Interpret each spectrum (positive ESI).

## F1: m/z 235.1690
57.0702 68 C4H9+
67.0545 15 C5H7+
81.0703 15 C6H9+
91.0544 15 C7H7+
95.0493 17 C6H7O+
95.0855 18 C7H11+
107.0492 100 C7H7O+
179.1066 29 C11H15O2+
195.1375 14 C12H19O2+
235.1693 96 C15H23O2+ precursor
Which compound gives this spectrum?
Ion formula C15H23O2+; adduct and structure open. Confidence 1.00.

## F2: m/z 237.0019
117.0573 3
129.0570 5
130.0652 64 C9H8N+
131.0735 22 C9H9N+•
141.0576 4
156.0683 5
157.0762 15 C10H9N2+
158.0840 100 C10H10N2+•
209.9735 6
237.0027 20 C10H10BrN2+ precursor
Annotation?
C10H10BrN2+; most likely C10H9BrN2 as [M+H]+. No structure assigned. Confidence 0.86.

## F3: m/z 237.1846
57.0702 28 C4H9+
67.0544 54 C5H7+
79.0543 45 C6H7+
81.0699 82 C6H9+
85.1012 52 C6H13+
95.0855 29 C7H11+
99.0441 28 C5H7O2+
109.0648 100 C7H9O+
113.0960 39 C7H13O+
179.1429 97 C12H19O+
Best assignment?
Ion formula C15H25O2+; adduct and structure open. Confidence 0.99.

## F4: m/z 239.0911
55.0181 10 C3H3O+
79.0542 14 C6H7+
91.0542 25 C7H7+
93.0698 10 C7H9+
105.0698 12 C8H9+
165.0545 18 C9H9O3+
179.0703 100 C10H11O3+
194.0895 10
203.8827 11
239.0905 12 C12H15O5+ precursor
Identity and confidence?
C12H15O5+; most likely C12H14O5 as [M+H]+. No structure assigned. Confidence 0.82.
Chance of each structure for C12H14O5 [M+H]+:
- 3-carboxy-4-methyl-5-propylene-2-furanpropanoic acid, CC=Cc1oc(CCC(=O)O)c(C(=O)O)c1C (0.11)
- 3,4-dimethyl-5-carboxyethyl-2-furanacrylic acid, Cc1c(C=CC(=O)O)oc(CCC(=O)O)c1C (0.04)
- not listed (0.85)

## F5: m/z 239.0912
55.0182 9 C3H3O+
79.0541 13 C6H7+
91.0542 23 C7H7+
93.0698 11 C7H9+
105.0699 10 C8H9+
147.0802 10 C10H11O+
165.0545 18 C9H9O3+
179.0703 100 C10H11O3+
203.8829 16
239.0910 13 C12H15O5+ precursor
Best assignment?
C12H15O5+; most likely C12H14O5 as [M+H]+. No structure assigned. Confidence 0.82.
Chance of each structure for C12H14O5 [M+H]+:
- 3-carboxy-4-methyl-5-propylene-2-furanpropanoic acid, CC=Cc1oc(CCC(=O)O)c(C(=O)O)c1C (0.11)
- 3,4-dimethyl-5-carboxyethyl-2-furanacrylic acid, Cc1c(C=CC(=O)O)oc(CCC(=O)O)c1C (0.04)
- not listed (0.85)

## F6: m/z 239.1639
55.0545 46 C4H7+
67.0543 100 C5H7+
69.0698 46 C5H9+
79.0542 65 C6H7+
81.0699 86 C6H9+
91.0541 83 C7H7+
93.0698 60 C7H9+
95.0854 94 C7H11+
119.0854 48 C9H11+
197.1533 40
What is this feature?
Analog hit: FA 13:1;O2 | [M+H-H2O]+ | delta +12.0000 | +C. Ion formula C14H23O3+. The link is tentative.

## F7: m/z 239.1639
67.0544 50 C5H7+
79.0541 55 C6H7+
81.0699 59 C6H9+
93.0697 38 C7H9+
95.0854 37 C7H11+
109.1009 43 C8H13+
195.1375 53 C12H19O2+
203.8826 44
211.1689 44 C13H23O2+
239.1635 100 C14H23O3+ precursor
What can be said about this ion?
Ion formula C14H23O3+; adduct and structure open. Confidence 0.99.

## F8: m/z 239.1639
67.0544 88 C5H7+
69.0698 34 C5H9+
79.0543 69 C6H7+
81.0697 100 C6H9+
93.0695 51 C7H9+
95.0852 81 C7H11+
111.0442 35 C6H7O2+
195.1377 37 C12H19O2+
203.8826 52
239.1641 62 C14H23O3+ precursor
What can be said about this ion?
Ion formula C14H23O3+; adduct and structure open. Confidence 0.99.

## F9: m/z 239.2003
67.0544 71 C5H7+
69.0701 27 C5H9+
71.0493 51 C4H7O+
79.0544 40 C6H7+
81.0699 100 C6H9+
91.0543 30 C7H7+
93.0699 30 C7H9+
95.0857 47 C7H11+
109.1013 46 C8H13+
123.0806 45 C8H11O+
Which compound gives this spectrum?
Ion formula C15H27O2+; adduct and structure open. Confidence 0.99.

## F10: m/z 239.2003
55.0545 44 C4H7+
57.0702 56 C4H9+
67.0545 78 C5H7+
69.0700 51 C5H9+
71.0492 35 C4H7O+
79.0540 37 C6H7+
81.0699 100 C6H9+
95.0854 82 C7H11+
99.0440 31 C5H7O2+
109.1011 32 C8H13+
What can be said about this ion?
Ion formula C15H27O2+; adduct and structure open. Confidence 0.98.

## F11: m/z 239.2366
55.0546 38 C4H7+
57.0702 53 C4H9+
67.0544 67 C5H7+
69.0700 66 C5H9+
71.0493 59 C4H7O+
81.0700 88 C6H9+
83.0855 40 C6H11+
95.0856 100 C7H11+
109.1010 48 C8H13+
211.2058 59 C14H27O+
What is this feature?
Ion formula C16H31O+; adduct and structure open. Confidence 1.00.

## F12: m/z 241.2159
55.0546 52 C4H7+
67.0544 79 C5H7+
69.0701 52 C5H9+
71.0493 26 C4H7O+
81.0700 100 C6H9+
83.0855 39 C6H11+
93.0700 32 C7H9+
95.0856 73 C7H11+
109.1013 56 C8H13+
241.2162 55 C15H29O2+ precursor
Which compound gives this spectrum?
Ion formula C15H29O2+; adduct and structure open. Confidence 0.99.

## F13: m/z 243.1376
68.9550 36
145.1010 25 C11H13+
155.0856 25 C12H11+
158.0724 18 C11H10O+•
172.0880 22 C12H12O+•
173.0959 100 C12H13O+
183.0800 17 C13H11O+
187.1118 41 C13H15O+
201.0912 18 C13H13O2+
243.1371 30 C16H19O2+ precursor
What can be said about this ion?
Ion formula C16H19O2+; adduct and structure open. Confidence 0.99.

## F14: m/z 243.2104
67.0544 57 C5H7+
81.0699 51 C6H9+
93.0698 45 C7H9+
95.0856 64 C7H11+
105.0699 54 C8H9+
109.1012 40 C8H13+
135.1168 48 C10H15+
147.1168 53 C11H15+
161.1328 44 C12H17+
243.2106 100 C18H27+ precursor
Annotation?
Ion formula C18H27+; adduct and structure open. Confidence 1.00.

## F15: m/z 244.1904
55.0546 45 C4H7+
67.0544 27 C5H7+
69.0699 44 C5H9+
81.0700 50 C6H9+
83.0855 43 C6H11+
95.0854 31 C7H11+
107.0855 28 C8H11+
163.1479 32 C12H19+
180.1743 57 C12H22N+
226.1800 100 C13H24NO2+
Identity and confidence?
C13H26NO3+; most likely C13H25NO3 as [M+H]+. No structure assigned. Confidence 0.95.
Chance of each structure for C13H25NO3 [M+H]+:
- 13-amino-13-oxotridecanoic acid, NC(=O)CCCCCCCCCCCC(=O)O (in silico) (0.21)
- not listed (0.79)

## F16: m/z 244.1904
57.0701 100 C4H9+
58.0654 35
69.0698 21 C5H9+
71.0855 53 C5H11+
91.0540 21 C7H7+
99.0801 24 C6H11O+
131.0855 25 C10H11+
195.1040 28
195.1378 76 C12H19O2+
195.1742 85
Best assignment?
Ion formula C13H26NO3+; adduct and structure open. Confidence 0.97.

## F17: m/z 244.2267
79.0542 27 C6H7+
81.0699 21 C6H9+
85.0647 11 C5H9O+
91.0540 17 C7H7+
93.0695 10 C7H9+
95.0856 10 C7H11+
149.0598 10
194.1171 19
195.1378 87
195.1742 100 C13H23O+
Identity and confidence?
Ion formula C14H30NO2+; adduct and structure open. Confidence 0.91.

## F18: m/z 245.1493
69.9627 5
71.0854 12 C5H11+
83.0603 27 C4H7N2+
84.0443 93 C4H6NO+
85.0283 26
99.0801 7 C6H11O+
116.1067 10 C6H14NO+
129.0656 20 C5H9N2O2+
130.0498 100 C5H8NO3+
147.0759 21 C5H11N2O3+
Identity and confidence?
Level 2: C11H20N2O4 | [M+H]+ | CCCCCC(=O)NC(CCC(N)=O)C(=O)O. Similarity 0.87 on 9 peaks.

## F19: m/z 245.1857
57.0702 4
60.0811 6 C3H10N+
85.0285 100 C4H5O2+
85.0648 2
86.0965 9 C5H12N+
187.0966 7
Identity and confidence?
Ion formula C12H25N2O3+; adduct and structure open. Confidence 0.99.

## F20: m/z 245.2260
67.0544 98 C5H7+
79.0542 96 C6H7+
81.0701 73 C6H9+
91.0540 100 C7H7+
93.0698 75 C7H9+
95.0855 76 C7H11+
105.0696 63 C8H9+
121.1010 57 C9H13+
133.1011 56 C10H13+
245.2256 66 C18H29+ precursor
Annotation?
Ion formula C18H29+; adduct and structure open. Confidence 1.00.

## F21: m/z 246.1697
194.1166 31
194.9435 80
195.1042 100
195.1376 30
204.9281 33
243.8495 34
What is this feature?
Unassigned.

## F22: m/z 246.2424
57.0701 10 C4H9+
69.9757 2
70.0652 17
71.0856 2 C5H11+
88.0757 23
102.0912 6
106.0862 11
161.0958 2
228.2322 7 C14H30NO+
246.2424 100 C14H32NO2+ precursor
What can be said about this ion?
Ion formula C14H32NO2+; adduct and structure open. Confidence 1.00.

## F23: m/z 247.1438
60.0809 69 C3H10N+ protonated trimethylamine
91.0538 8 C7H7+
115.0538 8 C9H7+
118.0649 78 C8H8N+
142.0645 4 C10H8N+
143.0728 13 C10H9N+•
144.0807 21 C10H10N+
146.0598 100 C9H8NO+
170.0592 9 C11H8NO+
188.0700 90 C11H10NO2+
What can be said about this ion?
Hypaphorine, C14H18N2O2, [M+H]+, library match (level 2). SMILES C(c1c[nH]c2ccccc12)C(C(=O)[O-])[N+](C)(C)C.

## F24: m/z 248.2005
57.0702 4 C4H9+
71.0854 5 C5H11+
81.0699 9 C6H9+
93.0575 12 C6H7N+•
95.0856 4 C7H11+
106.0651 11 C7H8N+
117.0572 4 C8H7N+•
118.0648 7 C8H8N+
144.0809 4
248.2011 100 C16H26NO+ precursor
Annotation?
C16H26NO+; most likely C16H25NO as [M+H]+. No structure assigned. Confidence 0.95.
Chance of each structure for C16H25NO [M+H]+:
- 1-anilinodecan-2-one, CCCCCCCCC(=O)CNc1ccccc1 (0.24)
- not listed (0.76)

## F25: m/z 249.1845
67.0544 44 C5H7+
79.0541 37 C6H7+
81.0698 50 C6H9+
93.0697 40 C7H9+
95.0856 39 C7H11+
105.0702 38 C8H9+
107.0856 47 C8H11+
133.1009 37 C10H13+
195.1383 100 C12H19O2+
249.1843 52 C16H25O2+ precursor
Which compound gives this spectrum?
Ion formula C16H25O2+; adduct and structure open. Confidence 1.00.

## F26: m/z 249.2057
57.0701 16 C4H9+
59.0494 100 C3H7O+
69.9820 7
80.9449 6
114.9709 6
142.9659 7
161.0954 5
194.1161 4
195.1373 4
216.8918 17
Identity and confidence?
C13H29O4+; most likely C13H28O4 as [M+H]+. No structure assigned. Confidence 0.96.

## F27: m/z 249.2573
55.0546 16 C4H7+
67.0543 100 C5H7+
69.0699 18 C5H9+
79.0541 11 C6H7+
81.0698 82 C6H9+
83.0854 12 C6H11+
95.0854 96 C7H11+
97.1010 9 C7H13+
109.1012 36 C8H13+
123.1166 9 C9H15+
What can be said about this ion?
Ion formula C18H33+; adduct and structure open. Confidence 1.00.

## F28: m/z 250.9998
67.0543 4
69.0750 3
71.0492 3
79.0543 4
81.0699 5 C6H9+
93.0698 4
95.0855 4
97.0650 4
98.9841 100
107.0855 3
What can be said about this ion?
C6H14Cl2O4P+; most likely C6H13Cl2O4P as [M+H]+. No structure assigned. Likely class: Organic phosphoric acids and derivatives. Confidence 0.92.
Chance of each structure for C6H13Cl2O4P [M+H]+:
- Bis-(1-chloro-2-propyl) phosphate, CC(CCl)OP(=O)(O)OC(C)CCl (0.51)
- not listed (0.49)

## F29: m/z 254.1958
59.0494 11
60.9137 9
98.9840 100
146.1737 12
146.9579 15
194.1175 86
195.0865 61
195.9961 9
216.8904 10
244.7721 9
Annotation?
No annotation.

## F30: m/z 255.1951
57.0702 90 C4H9+
67.0544 40 C5H7+
69.0700 21 C5H9+
71.0856 100 C5H11+
79.0542 53 C6H7+
81.0699 57 C6H9+
93.0699 24 C7H9+
98.9841 19
141.1274 55 C9H17O+
237.1852 28 C15H25O2+
What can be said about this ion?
Level 3: related to the [M+H-H2O]+ ion of 8-hydroxy-8-(3-octyloxiran-2-yl)octanoic acid, CCCCCCCCC1OC1C(O)CCCCCCC(=O)O, with -C3H6 (-42.0470 Da). Ion formula C15H27O3+. The link is tentative.

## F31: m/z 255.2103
67.0544 36 C5H7+
79.0544 39 C6H7+
81.0699 76 C6H9+
91.0543 44 C7H7+
93.0700 37 C7H9+
95.0857 39 C7H11+
105.0698 55 C8H9+
145.1012 65 C11H13+
199.1483 71 C15H19+
255.2107 100 C19H27+ precursor
What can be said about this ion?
Ion formula C19H27+; adduct and structure open. Likely class: Steroids and steroid derivatives. Confidence 1.00.
Chance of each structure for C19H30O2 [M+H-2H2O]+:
- CC12C=CCC1C1C(O)CC3CC(O)CCC3(C)C1CC2 (0.10)
- not listed (0.90)

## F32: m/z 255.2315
55.0546 49 C4H7+
67.0544 61 C5H7+
69.0700 67 C5H9+
81.0699 100 C6H9+
83.0855 42 C6H11+
93.0698 22 C7H9+
95.0855 78 C7H11+
97.1011 23 C7H13+
109.1012 34 C8H13+
255.2316 43 C16H31O2+ precursor
Which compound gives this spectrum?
Ion formula C16H31O2+; adduct and structure open. Confidence 1.00.

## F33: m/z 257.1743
57.0703 25 C4H9+
67.0544 33 C5H7+
69.0700 30 C5H9+
79.0544 30 C6H7+
81.0700 36 C6H9+
93.0697 26 C7H9+
194.1180 28
195.1042 28
195.1374 100 C12H19O2+
195.1743 97 C13H23O+
What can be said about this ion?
Ion formula C14H25O4+; adduct and structure open. Confidence 0.97.

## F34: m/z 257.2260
67.0542 70 C5H7+
79.0542 61 C6H7+
81.0697 100 C6H9+
91.0539 59 C7H7+
93.0696 94 C7H9+
95.0853 92 C7H11+
105.0695 62 C8H9+
107.0853 52 C8H11+
161.1320 50 C12H17+
257.2258 79 C19H29+ precursor
Which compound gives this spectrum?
Ion formula C19H29+; adduct and structure open. Confidence 1.00.
Chance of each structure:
- Androstane-3,17-diol, CC12CCC3C(CCC4CC(O)CCC43C)C1CCC2O as [M+H-2H2O]+ (0.16)
- CC12CCCC1C1CC=C3CC(O)CCC3(C)C1CC2 as [M+H-H2O]+ (0.09)
- CC12CCCC=C1CCC1C2CCC2(C)C(O)CCC12 as [M+H-H2O]+ (0.09)
- not listed (0.66)

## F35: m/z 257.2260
67.0543 48 C5H7+
81.0700 62 C6H9+
93.0699 46 C7H9+
95.0855 65 C7H11+
105.0697 43 C8H9+
109.1009 39 C8H13+
147.1169 57 C11H15+
161.1325 57 C12H17+
175.1476 40 C13H19+
257.2267 100 C19H29+ precursor
Identity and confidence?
Ion formula C19H29+; adduct and structure open. Confidence 1.00.
Chance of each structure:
- Androstane-3,17-diol, CC12CCC3C(CCC4CC(O)CCC43C)C1CCC2O as [M+H-2H2O]+ (0.16)
- CC12CCCC1C1CC=C3CC(O)CCC3(C)C1CC2 as [M+H-H2O]+ (0.09)
- CC12CCCC=C1CCC1C2CCC2(C)C(O)CCC12 as [M+H-H2O]+ (0.09)
- not listed (0.66)

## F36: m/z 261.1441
56.0498 4
69.0700 10
84.0443 61 C4H6NO+
86.0964 100 C5H12N+
126.0911 5
130.0493 9 C5H8NO3+
132.1010 21 C6H14NO2+
194.0984 13
194.1172 21
198.1123 8 C10H16NO3+
What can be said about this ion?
Tentative: gamma-Glutamylleucine (C11H20N2O5, [M+H]+), CC(C)CC(NC(=O)CCC(N)C(=O)O)C(=O)O, or a close isomer. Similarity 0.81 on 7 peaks.

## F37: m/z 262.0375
91.0540 59 C7H7+
119.0487 28 C8H7O+
136.0755 100 C8H10NO+
180.8881 24
194.1172 71
195.0867 22
196.9327 16
216.0322 39 C8H10NO4S+
224.8986 16
226.8933 26
What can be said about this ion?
C9H12NO6S+; most likely C9H11NO6S as [M+H]+. No structure assigned. Likely class: Carboxylic acids and derivatives. Confidence 0.99.
Chance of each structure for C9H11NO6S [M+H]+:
- tyrosine O-sulfate, NC(Cc1ccc(OS(=O)(=O)O)cc1)C(=O)O (0.49)
- N-sulfotyrosine, O=C(O)C(Cc1ccc(O)cc1)NS(=O)(=O)O (0.03)
- not listed (0.48)

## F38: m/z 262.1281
69.0338 24 C4H5O+
72.0810 100 C4H10N+
84.0810 67 C5H10N+
87.0316 27
118.0863 25 C5H12NO2+
130.0866 22 C6H12NO2+
198.1134 30 C10H16NO3+
216.1234 84 C10H18NO4+
244.1180 43 C11H18NO5+
262.1284 21 C11H20NO6+ precursor
Annotation?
Ion formula C11H20NO6+; adduct and structure open. Likely class: Carboxylic acids and derivatives. Confidence 1.00.
Chance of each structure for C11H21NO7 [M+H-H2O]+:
- N-(1-Deoxy-1-fructosyl)valine, CC(C)C(NCC1(O)OC(CO)C(O)C1O)C(=O)O (0.15)
- CC(C)C(NCC(=O)C(O)C(O)C(O)CO)C(=O)O (0.10)
- N-(1-deoxy-fructopyranos-1-yl)-valine betaine, CC(C)C(NCC1(O)OCC(O)C(O)C1O)C(=O)O (0.04)
- not listed (0.71)
